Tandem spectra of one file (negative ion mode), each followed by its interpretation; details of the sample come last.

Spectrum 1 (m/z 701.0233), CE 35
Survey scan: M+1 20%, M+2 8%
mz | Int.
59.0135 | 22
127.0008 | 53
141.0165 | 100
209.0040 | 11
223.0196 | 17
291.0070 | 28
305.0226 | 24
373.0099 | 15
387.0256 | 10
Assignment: Not annotated. Retention 7.4 min.

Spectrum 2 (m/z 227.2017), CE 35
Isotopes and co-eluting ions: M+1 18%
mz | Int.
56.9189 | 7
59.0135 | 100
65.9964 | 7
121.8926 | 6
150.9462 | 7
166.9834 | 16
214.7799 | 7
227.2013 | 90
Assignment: Ion C14H27O2-, likely [M-H]- of C14H28O2; structure open. Estimated probability 0.95. Retention 7.6 min.
Possible structures for C14H28O2 [M-H]- (probability): 0.25 Dodecyl acetate, CCCCCCCCCCCCOC(C)=O; 0.75 none of these

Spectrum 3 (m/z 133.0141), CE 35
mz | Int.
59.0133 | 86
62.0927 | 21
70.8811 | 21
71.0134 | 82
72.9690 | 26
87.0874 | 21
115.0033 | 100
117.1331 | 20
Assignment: Peaks explained: 115.0033 C4H3O4-, 71.0134 C3H3O2-, 59.0133 C2H3O2-. The ion is C4H5O5-. Estimated probability 1.00. Retention 7.7 min.

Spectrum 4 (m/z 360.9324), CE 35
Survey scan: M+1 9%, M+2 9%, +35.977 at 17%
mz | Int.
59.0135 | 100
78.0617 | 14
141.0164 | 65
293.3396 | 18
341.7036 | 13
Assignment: No annotation. Retention 7.9 min.

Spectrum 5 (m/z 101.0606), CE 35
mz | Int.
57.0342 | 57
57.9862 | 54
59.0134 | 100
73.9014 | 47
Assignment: The ion is C5H9O2-. Estimated probability 0.93. Retention 9.3 min.

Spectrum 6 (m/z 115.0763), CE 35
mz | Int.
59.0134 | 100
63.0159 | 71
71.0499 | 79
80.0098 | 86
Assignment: Main product ions: 71.0499 C4H7O-, 59.0134 C2H3O2-. The ion is C6H11O2-. Estimated probability 0.98. Retention 9.5 min.

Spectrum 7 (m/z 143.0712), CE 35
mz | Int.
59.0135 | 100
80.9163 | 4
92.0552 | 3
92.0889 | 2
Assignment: The ion is C7H11O3-. Estimated probability 0.92. Retention 11.3 min.

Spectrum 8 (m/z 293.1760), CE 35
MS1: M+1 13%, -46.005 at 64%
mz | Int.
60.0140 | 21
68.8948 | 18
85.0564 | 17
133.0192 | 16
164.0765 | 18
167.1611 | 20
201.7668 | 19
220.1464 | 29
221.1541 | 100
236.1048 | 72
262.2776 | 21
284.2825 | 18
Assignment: The ion is C17H25O4-. Estimated probability 0.96. Retention 12.3 min.

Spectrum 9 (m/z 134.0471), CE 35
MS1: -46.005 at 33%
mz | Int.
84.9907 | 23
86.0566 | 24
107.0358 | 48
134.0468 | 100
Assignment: The ion is C5H4N5-. Estimated probability 0.98. Retention 12.9 min.

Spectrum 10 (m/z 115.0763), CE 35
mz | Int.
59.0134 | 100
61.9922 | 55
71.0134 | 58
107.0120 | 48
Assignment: The ion is C6H11O2-. Estimated probability 0.91. Retention 13.2 min.

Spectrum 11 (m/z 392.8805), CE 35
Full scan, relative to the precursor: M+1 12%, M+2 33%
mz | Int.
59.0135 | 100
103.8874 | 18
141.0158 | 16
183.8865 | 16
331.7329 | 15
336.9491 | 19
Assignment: Unknown. Retention 15.9 min.

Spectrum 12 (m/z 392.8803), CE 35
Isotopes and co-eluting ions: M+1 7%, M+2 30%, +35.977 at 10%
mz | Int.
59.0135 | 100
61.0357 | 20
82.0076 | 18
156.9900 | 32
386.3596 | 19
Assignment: No annotation. Retention 18.7 min.

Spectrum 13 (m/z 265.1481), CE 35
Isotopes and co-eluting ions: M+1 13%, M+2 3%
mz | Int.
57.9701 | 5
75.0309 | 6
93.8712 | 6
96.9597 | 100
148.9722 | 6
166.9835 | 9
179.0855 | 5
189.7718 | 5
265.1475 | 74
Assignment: Ion C12H25O4S-, likely [M-H]- of C12H26O4S; structure open. Likely class: Organic sulfuric acids and derivatives. Estimated probability 0.95. Retention 19.4 min.
Possible structures for C12H26O4S [M-H]- (probability): 0.30 Dodecyl sulfate, CCCCCCCCCCCCOS(=O)(=O)O; 0.04 dodecan-5-yl hydrogen sulfate, CCCCCCCC(CCCC)OS(=O)(=O)O; 0.04 dodecan-4-yl hydrogen sulfate, CCCCCCCCC(CCC)OS(=O)(=O)O; 0.03 2-butyloctyl hydrogen sulfate, CCCCCCC(CCCC)COS(=O)(=O)O; 0.59 none of these

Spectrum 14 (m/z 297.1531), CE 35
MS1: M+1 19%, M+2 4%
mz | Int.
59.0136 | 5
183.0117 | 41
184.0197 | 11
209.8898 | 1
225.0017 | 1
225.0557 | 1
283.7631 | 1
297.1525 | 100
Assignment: Fragment formulas: 183.0117 C8H7O3S-, 59.0136 C2H3O2-. Ion C16H25O3S-, likely [M-H]- of C16H26O3S; structure open. Likely class: Benzene and substituted derivatives. Estimated probability 0.99. Retention 19.4 min.
Possible structures for C16H26O3S [M-H]- (probability): 0.09 4-decan-2-ylbenzenesulfonic acid, CCCCCCCCC(C)c1ccc(S(=O)(=O)O)cc1; 0.06 4-decan-3-ylbenzenesulfonic acid, CCCCCCCC(CC)c1ccc(S(=O)(=O)O)cc1; 0.85 none of these

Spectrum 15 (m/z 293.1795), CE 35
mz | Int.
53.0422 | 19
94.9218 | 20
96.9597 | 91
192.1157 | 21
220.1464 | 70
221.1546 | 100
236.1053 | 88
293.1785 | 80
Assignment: Level 2: Myristyl sulfate | C14H30O4S | [M-H]- | CCCCCCCCCCCCCCOS(=O)(=O)O The spectrum does not place double bonds or branches. Belongs to Organic acids and derivatives / Organic sulfuric acids and derivatives. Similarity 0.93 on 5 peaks. Retention 19.5 min.

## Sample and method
Sample origin: Vibrio cholerae
Mass spectrometer: Thermo Fusion Orbitrap
Sample: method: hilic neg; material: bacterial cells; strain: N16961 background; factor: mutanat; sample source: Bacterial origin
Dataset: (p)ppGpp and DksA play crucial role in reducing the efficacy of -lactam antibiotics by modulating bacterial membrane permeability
